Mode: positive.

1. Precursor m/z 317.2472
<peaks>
81.0705 [28] C6H9+
93.0702 [42] C7H9+
105.0700 [19] C8H9+
107.0856 [30] C8H11+
109.1015 [37] C8H13+
121.1012 [100] C9H13+
123.1168 [73] C9H15+
133.1012 [23] C10H13+
135.1166 [28] C10H15+
147.1162 [17] C11H15+
149.1324 [59] C11H17+
257.2259 [71] C19H29+ (loss of C2H4O2)
271.2046 [24]
317.2472 [23] C21H33O2+ precursor
</peaks>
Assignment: Ion formula C21H33O2+; adduct and structure open. Elutes at 527 s.

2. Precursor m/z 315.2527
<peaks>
55.0549 [17] C4H7+
67.0547 [36] C5H7+
69.0705 [28] C5H9+
81.0703 [45] C6H9+
93.0701 [22] C7H9+
95.0858 [54] C7H11+
107.0857 [16] C8H11+
109.1013 [31] C8H13+
121.1010 [27] C9H13+
171.0799 [14]
187.1117 [42]
261.2206 [17] C18H29O+ (loss of 3 H2O)
269.1880 [22]
279.2314 [100] C18H31O2+ (loss of 2 H2O)
</peaks>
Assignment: Ion C18H35O4+, likely [M+H]+ of C18H34O4; structure open. Likely class: Fatty Acyls. Elutes at 521 s.

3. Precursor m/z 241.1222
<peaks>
141.0696 [17] C11H9+
143.0856 [17] C11H11+ (loss of C5H6O2)
158.0724 [46] C11H10O+•
166.0780 [13] C13H10+•
171.0802 [84] C12H11O+ (loss of C4H6O)
181.1016 [12] C14H13+ (loss of C2H4O2)
183.0438 [17] C12H7O2+ (loss of C4H10)
184.0518 [28] C12H8O2+•
194.0726 [7]
198.0674 [18] C13H10O2+•
199.0753 [96] C13H11O2+ (loss of C3H6)
209.0959 [30] C15H13O+ (loss of CH4O)
213.1273 [19] C15H17O+ (loss of CO)
241.1229 [100] C16H17O2+ precursor
</peaks>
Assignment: Ion formula C16H17O2+; adduct and structure open. Elutes at 511 s.

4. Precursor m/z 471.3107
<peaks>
81.0704 [16] C6H9+
95.0858 [20] C7H11+
105.0700 [16] C8H9+
107.0857 [16] C8H11+
119.0856 [15] C9H11+
121.1012 [14] C9H13+
147.1166 [15] C11H15+
191.0339 [25] C10H7O4+
203.1792 [20] C15H23+
233.0805 [62] C13H13O4+
233.1158 [25]
251.0910 [100] C13H15O5+
251.1273 [55] C14H19O4+
471.3097 [18] C29H43O5+ precursor
</peaks>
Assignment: Ion formula C29H43O5+; adduct and structure open. Elutes at 519 s.

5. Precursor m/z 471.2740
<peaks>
81.0704 [14] C6H9+
95.0859 [14] C7H11+
105.0701 [13] C8H9+
107.0858 [12] C8H11+
109.1014 [12] C8H13+
119.0857 [14] C9H11+
147.1166 [13] C11H15+
191.0336 [22] C10H7O4+
195.0286 [11] C9H7O5+
203.1795 [16] C15H23+
233.0804 [53] C13H13O4+
233.1160 [17]
251.0911 [100] C13H15O5+
251.1273 [42] C14H19O4+
</peaks>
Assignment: Ion formula C28H39O6+; adduct and structure open. Elutes at 519 s.

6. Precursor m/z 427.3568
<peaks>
55.0549 [16] C4H7+
69.0704 [30] C5H9+
81.0704 [38] C6H9+
83.0859 [25] C6H11+
93.0703 [23] C7H9+
95.0859 [46] C7H11+
105.0700 [16] C8H9+
107.0857 [28] C8H11+
109.1014 [32] C8H13+
121.1012 [24] C9H13+
135.1169 [17] C10H15+
167.0337 [23]
409.3449 [18]
427.3585 [100] C29H47O2+ precursor
</peaks>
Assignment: Level 3: related to the [M+H-H2O]+ ion of Dipterocarpol, CC(C)=CCCC(C)(O)C1CCC2(C)C1CCC1C3(C)CCC(=O)C(C)(C)C3CCC12C, with +O -CH2 (+1.9793 Da). 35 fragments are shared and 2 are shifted. That gives C29H47O2+. The link is tentative. Elutes at 525 s.

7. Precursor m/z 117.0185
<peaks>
70.0659 [4]
71.0133 [16] C3H3O2+ (loss of CH2O2)
71.0691 [13]
75.0561 [6]
99.0080 [100] C4H3O3+ (loss of H2O)
</peaks>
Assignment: Ion formula C4H5O4+; adduct and structure open. Possibly formed in the source. Elutes at 528 s.

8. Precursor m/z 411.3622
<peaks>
57.0706 [27] C4H9+
69.0704 [100] C5H9+
81.0704 [44] C6H9+
83.0860 [40] C6H11+
93.0702 [26] C7H9+
95.0859 [53] C7H11+
107.0858 [43] C8H11+
109.1014 [39] C8H13+
119.0855 [26] C9H11+
121.1013 [29] C9H13+
145.1011 [28] C11H13+
159.1167 [23] C12H15+
313.2514 [24]
411.3628 [75] C29H47O+ precursor
</peaks>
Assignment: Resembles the [M+H]+ spectrum of ergocalciferol (C=C1CCC(O)CC1=CC=C1CCCC2(C)C1CCC2C(C)C=CC(C)C(C)C, m/z 397.3465); the precursor differs by +CH2. (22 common, 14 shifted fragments) Ion C29H47O+, neutral C29H46O. Suggests one more CH2 (methylated form or homolog). The scaffold is a hypothesis. Elutes at 528 s.

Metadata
Mass spectrometer: Q Exactive Plus
Study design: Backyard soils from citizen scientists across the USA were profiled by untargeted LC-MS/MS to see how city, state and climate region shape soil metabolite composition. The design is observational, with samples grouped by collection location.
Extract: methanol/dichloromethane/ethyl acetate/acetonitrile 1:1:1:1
State: CA
Method: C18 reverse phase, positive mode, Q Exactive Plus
Material: backyard soil
Setting: city: Ladera Ranch
Data set: Universtiy of Oklahoma USA soils 2019
Accession: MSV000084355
